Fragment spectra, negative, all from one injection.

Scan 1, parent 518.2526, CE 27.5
152.9958 100 C3H6O5P-
78.9591 73 O3P-
431.2205 33 C21H36O7P-
96.9696 5 H2O4P-
518.2529 4 precursor
150.9802 2
277.2181 2
171.0064 2
-> Lipid LPS 18:3 (C24H42NO9P, [M-H]-); chains and positions are not fixed. Estimated probability 0.93.

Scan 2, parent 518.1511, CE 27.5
194.0459 100 C9H8NO4-
138.0560 94 C7H8NO2-
122.0248 56 C6H4NO2-
518.1526 39 precursor
166.0509 29 C8H8NO3-
123.0324 15 C6H5NO2-•
148.0406 15 C8H6NO2-
133.0171 13
179.0221 11 C8H5NO4-•
59.0140 10 C2H3O2-
175.0402 9 C10H7O3-
160.0169 9
101.0244 7 C4H5O3-
71.0138 7 C3H3O2-
-> C21H28NO14-; most likely C21H29NO14 as [M-H]-. No structure assigned. Estimated probability 0.96.

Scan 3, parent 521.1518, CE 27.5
197.0457 100 C9H9O5-
121.0295 52
153.0557 37 C8H9O3-
59.0138 13 C2H3O2-
71.0138 13 C3H3O2-
101.0242 10 C4H5O3-
89.0244 10 C3H5O3-
182.0222 6
113.0245 4 C5H5O3-
239.0565 4
85.0291 3
161.0457 2 C6H9O5-
-> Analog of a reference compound (COc1cc(O)cc(C)c1C(=O)OC1C(CO)OC(OC2C(O)C(O)C(O)C(O)C2O)C(O)C1O); mass difference +15.9949, +O. Ion C21H29O15-, neutral C21H30O15. The scaffold is a hypothesis.

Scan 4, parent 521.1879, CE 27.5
521.1884 100 precursor
71.0138 52 C3H3O2-
59.0139 45 C2H3O2-
197.0821 42 C10H13O4-
101.0243 33 C4H5O3-
182.0582 21 C9H10O4-•
359.1365 20
85.0292 18 C4H5O2-
113.0247 18 C5H5O3-
89.0243 17 C3H5O3-
73.0293 14 C3H5O2-
161.0457 11 C6H9O5-
122.0371 10
119.0349 4 C4H7O4-
-> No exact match. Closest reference: 3-[4-(beta-D-Glucopyranosyloxy)-3,5-dimethoxyphenyl]-2-propen-1-yl beta-D-glucopyranoside, COc1cc(C=CCOC2OC(CO)C(O)C(O)C2O)cc(OC)c1OC1OC(CO)C(O)C(O)C1O ([M-H]- 533.1876), shifted by -12.0000 (-C). That gives C22H34O14 ([M-H]-). The link is tentative.

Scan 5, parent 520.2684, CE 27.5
152.9958 100 C3H6O5P-
78.9590 71 O3P-
433.2363 37 C21H38O7P-
96.9696 7 H2O4P-
520.2691 7 precursor
279.2328 3
150.9801 2
171.0069 2
-> C24H43NO9P-; most likely C24H44NO9P as [M-H]-. No structure assigned. Estimated probability 1.00.

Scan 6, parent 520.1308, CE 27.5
122.0247 100 C6H4NO2-
72.9931 48 C2HO3-
59.0139 15 C2H3O2-
89.0245 11 C3H5O3-
71.0139 10 C3H3O2-
101.0243 9 C4H5O3-
179.0561 8 C6H11O6-
113.0245 5 C5H5O3-
119.0350 5 C4H7O4-
457.1727 3
61.9883 3
221.0672 2
85.0294 2
73.0294 2
-> Best ion formula, uncertain: C20H26NO15-. Estimated probability 0.57.

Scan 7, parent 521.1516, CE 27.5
197.0456 100 C9H9O5-
121.0294 51
153.0558 39 C8H9O3-
59.0139 18 C2H3O2-
71.0138 15 C3H3O2-
101.0246 9 C4H5O3-
89.0243 9 C3H5O3-
182.0225 9
123.0085 5
138.0323 5
119.0348 5 C4H7O4-
239.0571 5
113.0245 4 C5H5O3-
73.0294 4
-> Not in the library, but it fragments like a known compound (COc1cc(O)cc(C)c1C(=O)OC1C(CO)OC(OC2C(O)C(O)C(O)C(O)C2O)C(O)C1O) offset by +15.9949 = +O. Formula C21H30O15, [M-H]-. The formula is firmer than the structure.

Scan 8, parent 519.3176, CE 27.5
57.0345 100 C3H5O-
519.3175 90 precursor
59.0139 62 C2H3O2-
99.0452 54 C5H7O2-
101.0243 24 C4H5O3-
375.2758 21 C20H39O6-
161.0448 8 C6H9O5-
357.2671 7
71.0138 5 C3H3O2-
131.0709 4
-> Best ion formula, uncertain: C26H47O10-. Estimated probability 0.80.

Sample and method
Organism listed for the study: Triticum aestivum
Mass spectrometer: Q Exactive
Title: Reference metabolome of Triticum aestivum, several tissues, redundant spectra removed
